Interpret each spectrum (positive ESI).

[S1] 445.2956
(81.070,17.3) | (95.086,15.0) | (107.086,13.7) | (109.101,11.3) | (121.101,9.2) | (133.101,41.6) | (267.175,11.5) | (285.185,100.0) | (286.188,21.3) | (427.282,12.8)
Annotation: Composition C27H41O5+; not identified further. Retention time: 278 s.
Assigned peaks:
- 81.070 = C6H9+
- 95.086 = C7H11+
- 107.086 = C8H11+
- 109.101 = C8H13+
- 267.175 = C19H23O+ (loss of C8H18O4)
- 285.185 = C19H25O2+ (loss of C8H16O3)
- 427.282 = C27H39O4+ (loss of H2O)

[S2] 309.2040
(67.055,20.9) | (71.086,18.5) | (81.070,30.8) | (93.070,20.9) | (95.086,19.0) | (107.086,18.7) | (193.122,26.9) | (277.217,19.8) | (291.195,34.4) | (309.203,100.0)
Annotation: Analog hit: FA 18:3;O2 | [M+H-H2O]+ | delta +15.9949 | +O. That gives C18H29O4+. Suggests an extra oxygen (hydroxylated or oxidized form). The scaffold is a hypothesis. Retention time: 253 s.
Assigned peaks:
- 67.055 = C5H7+
- 81.070 = C6H9+
- 93.070 = C7H9+
- 95.086 = C7H11+
- 107.086 = C8H11+
- 193.122 = C12H17O2+ (loss of C6H12O2)
- 291.195 = C18H27O3+ (loss of H2O)
- 309.203 = precursor

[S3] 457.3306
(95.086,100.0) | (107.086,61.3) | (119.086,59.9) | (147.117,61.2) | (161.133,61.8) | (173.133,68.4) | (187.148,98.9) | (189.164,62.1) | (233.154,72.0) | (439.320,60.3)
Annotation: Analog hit: Platanic acid | CC(=O)C1CCC2(C(=O)O)CCC3(C)C(CCC4C5(C)CCC(O)C(C)(C)C5CCC43C)C12 | [M+H]+ | delta -2.0157 | -H2. That gives C29H44O4 ([M+H]+). Suggests two fewer hydrogens (one more ring or double bond). The scaffold is a hypothesis. Retention time: 255 s.
Assigned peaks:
- 95.086 = C7H11+
- 107.086 = C8H11+
- 119.086 = C9H11+
- 147.117 = C11H15+
- 161.133 = C12H17+
- 173.133 = C13H17+
- 187.148 = C14H19+
- 189.164 = C14H21+
- 233.154 = C15H21O2+
- 439.320 = C29H43O3+ (loss of H2O)

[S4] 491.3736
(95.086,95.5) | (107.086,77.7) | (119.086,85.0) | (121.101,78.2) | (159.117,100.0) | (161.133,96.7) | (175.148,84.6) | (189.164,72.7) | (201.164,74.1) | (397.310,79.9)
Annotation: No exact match. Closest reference: Protopanaxatriol, CC(C)=CCCC(C)(O)C1CCC2(C)C1C(O)CC1C3(C)CCC(O)C(C)(C)C3C(O)CC12C ([M+H]+ 477.3938), shifted by +13.9793 (+O -H2). So [M+H]+ of C30H50O5. The formula is firmer than the structure. Retention time: 260 s.
Assigned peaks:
- 95.086 = C7H11+
- 107.086 = C8H11+
- 119.086 = C9H11+
- 159.117 = C12H15+
- 161.133 = C12H17+
- 175.148 = C13H19+
- 189.164 = C14H21+

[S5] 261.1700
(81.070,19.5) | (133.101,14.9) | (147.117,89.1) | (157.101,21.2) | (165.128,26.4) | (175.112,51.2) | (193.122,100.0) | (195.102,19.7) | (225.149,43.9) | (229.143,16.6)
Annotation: Ion C13H25O5+, likely [M+H]+ of C13H24O5; structure open. Retention time: 203 s.
Assigned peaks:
- 81.070 = C6H9+ (loss of C7H16O5)
- 147.117 = C11H15+ (loss of C2H10O5)
- 157.101 = C12H13+ (loss of CH12O5)
- 165.128 = C11H17O+ (loss of C2H8O4)
- 175.112 = C12H15O+ (loss of CH10O4)
- 193.122 = C12H17O2+ (loss of CH8O3)
- 195.102 = C11H15O3+ (loss of C2H10O2)
- 225.149 = C13H21O3+ (loss of 2 H2O)
- 229.143 = C12H21O4+ (loss of CH4O)
Ranked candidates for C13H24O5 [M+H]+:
- 0.08 COC(=O)CCCCCCCCC(O)CC(=O)O (in silico)
- 0.04 3-methoxydodecanedioic acid, COC(CCCCCCCCC(=O)O)CC(=O)O
- 0.88 something else

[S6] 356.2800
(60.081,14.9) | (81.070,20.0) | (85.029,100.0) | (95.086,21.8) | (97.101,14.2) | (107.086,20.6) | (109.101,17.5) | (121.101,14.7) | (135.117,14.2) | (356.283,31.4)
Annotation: Fragments are those of a acylcarnitine. Mass fits CAR 13:1, C20H37NO4, as [M+H]+. The chain is known only by its carbons and double bonds. Retention time: 274 s.
Assigned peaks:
- 60.081 = C3H10N+
- 81.070 = C6H9+
- 85.029 = C4H5O2+
- 95.086 = C7H11+
- 97.101 = C7H13+
- 107.086 = C8H11+
- 109.101 = C8H13+
- 135.117 = C10H15+
- 356.283 = precursor

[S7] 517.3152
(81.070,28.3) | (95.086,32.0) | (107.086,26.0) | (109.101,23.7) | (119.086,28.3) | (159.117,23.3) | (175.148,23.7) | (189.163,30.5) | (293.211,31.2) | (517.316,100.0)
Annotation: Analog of carbenoxolone (CC1(C(=O)O)CCC2(C)CCC3(C)C(=CC(=O)C4C5(C)CCC(OC(=O)CCC(=O)O)C(C)(C)C5CCC43C)C2C1); mass difference -54.0470, -C4H6. Formula C30H44O7, [M+H]+. Treat the relationship as a lead only. Retention time: 253 s.
Assigned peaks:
- 81.070 = C6H9+
- 95.086 = C7H11+
- 107.086 = C8H11+
- 109.101 = C8H13+
- 119.086 = C9H11+
- 159.117 = C12H15+
- 175.148 = C13H19+
- 189.163 = C14H21+
- 517.316 = precursor

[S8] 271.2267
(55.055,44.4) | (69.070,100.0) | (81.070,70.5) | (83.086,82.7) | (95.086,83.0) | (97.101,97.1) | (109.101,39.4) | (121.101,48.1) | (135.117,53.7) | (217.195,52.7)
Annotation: Level 3: related to FA 16:1, with +O (+15.9949 Da). So [M+H]+ of C16H30O3. Likely change: an extra oxygen (hydroxylated or oxidized form). Treat the relationship as a lead only. Retention time: 234 s.
Assigned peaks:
- 55.055 = C4H7+
- 69.070 = C5H9+
- 81.070 = C6H9+ (loss of C10H22O3)
- 83.086 = C6H11+ (loss of C10H20O3)
- 95.086 = C7H11+ (loss of C9H20O3)
- 97.101 = C7H13+ (loss of C9H18O3)
- 109.101 = C8H13+ (loss of C8H18O3)
- 135.117 = C10H15+ (loss of C6H16O3)

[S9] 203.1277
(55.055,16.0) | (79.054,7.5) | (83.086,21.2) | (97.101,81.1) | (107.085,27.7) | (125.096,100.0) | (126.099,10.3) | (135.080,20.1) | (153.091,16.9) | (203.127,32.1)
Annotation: Composition C10H19O4+; not identified further. Retention time: 211 s.
Assigned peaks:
- 55.055 = C4H7+ (loss of C6H12O4)
- 79.054 = C6H7+ (loss of C4H12O4)
- 83.086 = C6H11+ (loss of C4H8O4)
- 97.101 = C7H13+ (loss of C3H6O4)
- 107.085 = C8H11+ (loss of C2H8O4)
- 125.096 = C8H13O+ (loss of C2H6O3)
- 135.080 = C9H11O+ (loss of CH8O3)
- 153.091 = C9H13O2+ (loss of CH6O2)
- 203.127 = precursor

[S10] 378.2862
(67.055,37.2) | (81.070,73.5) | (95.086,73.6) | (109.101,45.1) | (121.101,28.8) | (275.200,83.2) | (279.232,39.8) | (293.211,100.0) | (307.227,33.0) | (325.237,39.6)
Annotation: Ion C19H40NO6+, likely [M+NH4]+ of C19H36O6; structure open. Likely class: Fatty Acyls. Retention time: 258 s.
Assigned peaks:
- 67.055 = C5H7+
- 81.070 = C6H9+
- 95.086 = C7H11+
- 109.101 = C8H13+
- 275.200 = C18H27O2+ (loss of CH13NO4)
- 279.232 = C18H31O2+ (loss of CH9NO4)
- 293.211 = C18H29O3+ (loss of CH11NO3)
- 307.227 = C19H31O3+ (loss of H9NO3)
- 325.237 = C19H33O4+ (loss of 2 H2O + NH3)

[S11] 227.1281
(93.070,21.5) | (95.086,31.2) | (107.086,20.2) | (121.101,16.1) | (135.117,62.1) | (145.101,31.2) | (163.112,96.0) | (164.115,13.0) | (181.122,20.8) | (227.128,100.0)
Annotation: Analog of Dodecanedioic acid (O=C(O)CCCCCCCCCCC(=O)O); mass difference -4.0313, -H4. So [M+H]+ of C12H18O4. Treat the relationship as a lead only. Retention time: 198 s.
Assigned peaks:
- 93.070 = C7H9+ (loss of C5H10O4)
- 95.086 = C7H11+ (loss of C5H8O4)
- 107.086 = C8H11+ (loss of C4H8O4)
- 135.117 = C10H15+ (loss of C2H4O4)
- 145.101 = C11H13+ (loss of CH6O4)
- 163.112 = C11H15O+ (loss of CH2O2 + H2O)
- 181.122 = C11H17O2+ (loss of CH2O2)
- 227.128 = precursor

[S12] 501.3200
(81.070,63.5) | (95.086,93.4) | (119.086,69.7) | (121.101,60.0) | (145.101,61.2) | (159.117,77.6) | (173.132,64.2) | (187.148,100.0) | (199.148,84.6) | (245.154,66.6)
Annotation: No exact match. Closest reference: 9-acetyl-17-hydroxy-10,14-dimethyl-20-oxahexacyclo[11.9.0.0<2,10>.0<4,9>.0<14, 19>.0<19,21>]docosane, CC(=O)C12CCCCC1CC1C3CC4OC45CC(O)CCC5(C)C3CCC12C ([M+H-H2O]+ 369.2788), shifted by +132.0423 (+C5H8O4). That gives C30H45O6+. The formula is firmer than the structure. Retention time: 274 s.
Assigned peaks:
- 81.070 = C6H9+
- 95.086 = C7H11+
- 119.086 = C9H11+
- 145.101 = C11H13+
- 159.117 = C12H15+
- 173.132 = C13H17+
- 187.148 = C14H19+
- 199.148 = C15H19+

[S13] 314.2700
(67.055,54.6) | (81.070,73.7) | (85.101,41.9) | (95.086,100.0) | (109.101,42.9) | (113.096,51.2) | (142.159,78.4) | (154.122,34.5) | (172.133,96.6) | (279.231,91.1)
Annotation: Composition C18H36NO3+; not identified further. Retention time: 233 s.
Assigned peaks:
- 67.055 = C5H7+
- 81.070 = C6H9+
- 85.101 = C6H13+
- 95.086 = C7H11+
- 109.101 = C8H13+
- 113.096 = C7H13O+
- 142.159 = C9H20N+ (loss of C9H16O3)
- 154.122 = C9H16NO+ (loss of C9H20O2)
- 172.133 = C9H18NO2+ (loss of C9H18O)
- 279.231 = C18H31O2+ (loss of H2O + NH3)

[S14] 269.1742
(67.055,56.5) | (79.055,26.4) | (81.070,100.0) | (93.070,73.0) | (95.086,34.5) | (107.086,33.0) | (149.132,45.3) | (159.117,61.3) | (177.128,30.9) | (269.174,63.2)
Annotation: Composition C15H25O4+; not identified further. Retention time: 220 s.
Assigned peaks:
- 67.055 = C5H7+
- 79.055 = C6H7+ (loss of C9H18O4)
- 81.070 = C6H9+ (loss of C9H16O4)
- 93.070 = C7H9+ (loss of C8H16O4)
- 95.086 = C7H11+ (loss of C8H14O4)
- 107.086 = C8H11+ (loss of C7H14O4)
- 149.132 = C11H17+ (loss of C4H8O4)
- 159.117 = C12H15+ (loss of C3H10O4)
- 177.128 = C12H17O+ (loss of C3H8O3)
- 269.174 = precursor

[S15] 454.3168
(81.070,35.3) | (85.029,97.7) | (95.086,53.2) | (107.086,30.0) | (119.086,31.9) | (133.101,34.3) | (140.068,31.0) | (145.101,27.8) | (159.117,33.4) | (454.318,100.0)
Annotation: [M+H]+ of CAR 18:3;O2, C25H43NO6 (rule-based lipid annotation). Retention time: 256 s.
Assigned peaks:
- 81.070 = C6H9+
- 85.029 = C4H5O2+
- 95.086 = C7H11+
- 107.086 = C8H11+
- 119.086 = C9H11+
- 145.101 = C11H13+
- 159.117 = C12H15+
- 454.318 = precursor

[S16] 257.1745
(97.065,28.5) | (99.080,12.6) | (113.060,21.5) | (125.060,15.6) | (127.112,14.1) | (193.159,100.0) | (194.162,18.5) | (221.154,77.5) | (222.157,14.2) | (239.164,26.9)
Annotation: Composition C14H25O4+; not identified further. Retention time: 191 s.
Assigned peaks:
- 97.065 = C6H9O+ (loss of C8H16O3)
- 99.080 = C6H11O+ (loss of C8H14O3)
- 113.060 = C6H9O2+ (loss of C8H16O2)
- 125.060 = C7H9O2+ (loss of C7H16O2)
- 127.112 = C8H15O+ (loss of C6H10O3)
- 193.159 = C13H21O+ (loss of CH2O2 + H2O)
- 221.154 = C14H21O2+ (loss of 2 H2O)
- 239.164 = C14H23O3+ (loss of H2O)

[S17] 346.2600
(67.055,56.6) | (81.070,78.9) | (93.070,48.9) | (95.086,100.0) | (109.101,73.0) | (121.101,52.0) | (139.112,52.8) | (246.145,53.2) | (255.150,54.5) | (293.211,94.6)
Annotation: Ion C18H36NO5+, likely [M+NH4]+ of C18H32O5; structure open. Retention time: 274 s.
Assigned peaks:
- 67.055 = C5H7+
- 81.070 = C6H9+
- 93.070 = C7H9+
- 95.086 = C7H11+
- 109.101 = C8H13+
- 139.112 = C9H15O+
- 293.211 = C18H29O3+ (loss of 2 H2O + NH3)

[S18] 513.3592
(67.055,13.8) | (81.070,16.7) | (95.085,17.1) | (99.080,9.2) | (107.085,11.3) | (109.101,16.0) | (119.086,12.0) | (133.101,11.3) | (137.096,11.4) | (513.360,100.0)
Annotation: Tentative composition C32H49O5+. Retention time: 263 s.
Assigned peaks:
- 67.055 = C5H7+
- 81.070 = C6H9+
- 95.085 = C7H11+
- 99.080 = C6H11O+
- 107.085 = C8H11+
- 109.101 = C8H13+
- 119.086 = C9H11+
- 137.096 = C9H13O+
- 513.360 = precursor
Ranked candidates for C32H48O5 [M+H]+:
- 0.10 AKBA, CC(=O)OC1CCC2(C)C(CCC3(C)C2C(=O)C=C2C4C(C)C(C)CCC4(C)CCC23C)C1(C)C(=O)O
- 0.90 something else

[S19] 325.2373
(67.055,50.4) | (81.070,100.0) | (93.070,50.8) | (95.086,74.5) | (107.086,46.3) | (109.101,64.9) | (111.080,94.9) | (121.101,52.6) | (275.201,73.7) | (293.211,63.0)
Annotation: Level 3: related to FA 18:2;O, with +CO (+27.9949 Da). That gives C19H32O4 ([M+H]+). The formula is firmer than the structure. Retention time: 257 s.
Assigned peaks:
- 67.055 = C5H7+
- 81.070 = C6H9+
- 93.070 = C7H9+
- 95.086 = C7H11+
- 107.086 = C8H11+
- 109.101 = C8H13+
- 111.080 = C7H11O+

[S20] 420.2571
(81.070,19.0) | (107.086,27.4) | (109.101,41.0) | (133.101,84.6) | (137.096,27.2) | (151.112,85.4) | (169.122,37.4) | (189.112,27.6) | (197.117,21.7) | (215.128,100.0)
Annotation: Ion C20H38NO8+, likely [M+NH4]+ of C20H34O8; structure open. Retention time: 244 s.
Assigned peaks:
- 81.070 = C6H9+
- 107.086 = C8H11+
- 109.101 = C8H13+
- 137.096 = C9H13O+
- 151.112 = C10H15O+
- 169.122 = C10H17O2+
- 189.112 = C9H17O4+
- 197.117 = C11H17O3+
- 215.128 = C11H19O4+

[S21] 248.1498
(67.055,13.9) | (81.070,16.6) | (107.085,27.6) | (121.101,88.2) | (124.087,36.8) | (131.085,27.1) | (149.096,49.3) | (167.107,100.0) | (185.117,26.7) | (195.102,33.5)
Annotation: Ion C11H22NO5+, likely [M+NH4]+ of C11H18O5; structure open. Retention time: 179 s.
Assigned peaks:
- 67.055 = C5H7+ (loss of C6H15NO5)
- 81.070 = C6H9+ (loss of C5H13NO5)
- 107.085 = C8H11+ (loss of C3H11NO5)
- 131.085 = C10H11+ (loss of CH11NO5)
- 149.096 = C10H13O+ (loss of CH9NO4)
- 167.107 = C10H15O2+ (loss of CH7NO3)
- 185.117 = C10H17O3+ (loss of CH5NO2)
- 195.102 = C11H15O3+ (loss of 2 H2O + NH3)

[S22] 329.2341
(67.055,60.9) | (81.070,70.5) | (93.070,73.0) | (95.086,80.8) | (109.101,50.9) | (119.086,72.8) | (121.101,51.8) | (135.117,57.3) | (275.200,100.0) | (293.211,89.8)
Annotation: Composition C18H33O5+; not identified further. Retention time: 197 s.
Assigned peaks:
- 67.055 = C5H7+
- 81.070 = C6H9+
- 93.070 = C7H9+
- 95.086 = C7H11+
- 109.101 = C8H13+
- 119.086 = C9H11+
- 135.117 = C10H15+ (loss of C8H18O5)
- 275.200 = C18H27O2+ (loss of 3 H2O)
- 293.211 = C18H29O3+ (loss of 2 H2O)

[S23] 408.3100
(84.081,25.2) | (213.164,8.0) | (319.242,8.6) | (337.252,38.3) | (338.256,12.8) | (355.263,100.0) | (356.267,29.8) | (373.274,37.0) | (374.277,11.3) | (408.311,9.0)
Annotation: Composition C24H42NO4+; not identified further. Likely class: Steroids and steroid derivatives. Retention time: 299 s.
Assigned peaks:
- 213.164 = C16H21+ (loss of C8H21NO4)
- 319.242 = C24H31+ (loss of H11NO4)
- 337.252 = C24H33O+ (loss of H9NO3)
- 355.263 = C24H35O2+ (loss of 2 H2O + NH3)
- 373.274 = C24H37O3+ (loss of H2O + NH3)
- 408.311 = precursor

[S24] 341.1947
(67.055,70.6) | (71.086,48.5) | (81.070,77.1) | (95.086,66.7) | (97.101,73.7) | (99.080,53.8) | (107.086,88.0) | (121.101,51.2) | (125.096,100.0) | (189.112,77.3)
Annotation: Composition C18H29O6+; not identified further. Retention time: 233 s.
Assigned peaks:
- 67.055 = C5H7+
- 71.086 = C5H11+
- 81.070 = C6H9+
- 95.086 = C7H11+
- 97.101 = C7H13+
- 99.080 = C6H11O+
- 107.086 = C8H11+
- 125.096 = C8H13O+
- 189.112 = C9H17O4+ (loss of C9H12O2)

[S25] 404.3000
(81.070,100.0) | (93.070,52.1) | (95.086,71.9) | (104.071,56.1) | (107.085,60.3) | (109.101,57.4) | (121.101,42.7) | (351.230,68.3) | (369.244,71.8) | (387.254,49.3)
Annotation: Composition C21H42NO6+; not identified further. This ion alone may not settle the call. Retention time: 230 s.
Assigned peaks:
- 81.070 = C6H9+
- 93.070 = C7H9+
- 95.086 = C7H11+
- 104.071 = C4H10NO2+
- 107.085 = C8H11+
- 109.101 = C8H13+

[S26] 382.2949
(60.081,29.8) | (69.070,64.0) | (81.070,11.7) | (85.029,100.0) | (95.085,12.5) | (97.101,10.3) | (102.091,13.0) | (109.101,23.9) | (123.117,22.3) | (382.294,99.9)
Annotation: Composition C22H40NO4+; not identified further. Retention time: 279 s.
Assigned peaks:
- 60.081 = C3H10N+
- 69.070 = C5H9+
- 81.070 = C6H9+
- 85.029 = C4H5O2+
- 95.085 = C7H11+
- 97.101 = C7H13+
- 102.091 = C5H12NO+
- 109.101 = C8H13+
- 123.117 = C9H15+
- 382.294 = precursor

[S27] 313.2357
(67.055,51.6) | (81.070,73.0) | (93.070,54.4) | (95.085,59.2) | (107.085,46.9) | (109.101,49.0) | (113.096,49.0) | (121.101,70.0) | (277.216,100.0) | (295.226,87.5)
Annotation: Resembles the [M+H-H2O]+ spectrum of FA 18:2;O3 (m/z 311.2217); the precursor differs by +H2. Ion formula C18H33O4+. Probably two more hydrogens (a reduced form); the site is not known. Treat the relationship as a lead only. Retention time: 264 s.
Assigned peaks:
- 67.055 = C5H7+
- 81.070 = C6H9+
- 93.070 = C7H9+
- 95.085 = C7H11+
- 107.085 = C8H11+
- 109.101 = C8H13+
- 113.096 = C7H13O+
- 277.216 = C18H29O2+ (loss of 2 H2O)
- 295.226 = C18H31O3+ (loss of H2O)

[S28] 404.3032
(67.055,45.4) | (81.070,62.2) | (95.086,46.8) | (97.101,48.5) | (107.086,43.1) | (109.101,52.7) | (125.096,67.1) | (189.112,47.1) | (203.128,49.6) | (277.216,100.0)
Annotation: Ion C21H42NO6+, likely [M+NH4]+ of C21H38O6; structure open. Retention time: 277 s.
Assigned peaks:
- 67.055 = C5H7+
- 81.070 = C6H9+
- 95.086 = C7H11+
- 97.101 = C7H13+
- 107.086 = C8H11+
- 109.101 = C8H13+
- 125.096 = C8H13O+
- 189.112 = C9H17O4+
- 203.128 = C10H19O4+
- 277.216 = C18H29O2+ (loss of C3H13NO4)

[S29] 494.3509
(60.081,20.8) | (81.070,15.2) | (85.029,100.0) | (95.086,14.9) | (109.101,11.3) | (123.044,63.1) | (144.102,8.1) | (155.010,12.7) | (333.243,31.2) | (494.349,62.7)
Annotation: Ion C28H48NO6+, likely [M+H]+ of C28H47NO6; structure open. Likely class: Fatty Acyls. Retention time: 271 s.
Assigned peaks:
- 60.081 = C3H10N+
- 81.070 = C6H9+
- 85.029 = C4H5O2+
- 95.086 = C7H11+
- 109.101 = C8H13+
- 123.044 = C7H7O2+
- 144.102 = C7H14NO2+
- 333.243 = C21H33O3+ (loss of C7H15NO3)
- 494.349 = precursor
Ranked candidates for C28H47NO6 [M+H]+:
- 0.21 C[N+](C)(C)CC(CC(=O)[O-])OC(=O)CCCCCCCCCCCCCCc1cc(O)cc(O)c1 (in silico)
- 0.79 something else

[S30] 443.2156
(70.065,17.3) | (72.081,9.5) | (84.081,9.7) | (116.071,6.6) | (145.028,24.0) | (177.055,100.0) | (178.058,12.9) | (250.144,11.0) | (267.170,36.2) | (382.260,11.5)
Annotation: Composition C24H31N2O6+; not identified further. Likely class: Cinnamic acids and derivatives. Retention time: 181 s.
Assigned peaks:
- 70.065 = C4H8N+
- 72.081 = C4H10N+
- 84.081 = C5H10N+
- 116.071 = C5H10NO2+
- 145.028 = C9H5O2+
- 177.055 = C10H9O3+
- 250.144 = C14H20NO3+ (loss of C10H11NO3)
- 267.170 = C14H23N2O3+ (loss of C10H8O3)

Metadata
Organism: Mus musculus
MS platform: Q Exactive
Preparation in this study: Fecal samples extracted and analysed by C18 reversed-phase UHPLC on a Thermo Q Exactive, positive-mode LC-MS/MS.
Treatment: control (no sleep disruption)
Latitude and longitude as deposited: 42.06 N, 87.67 W
Method: C18 RP UHPLC, Q Exactive, positive mode
Strain: C57BL/6N
Material: feces
Medium: regular chow diet
Time: before sleep disruption
Data set: ONR MouseStudy
MassIVE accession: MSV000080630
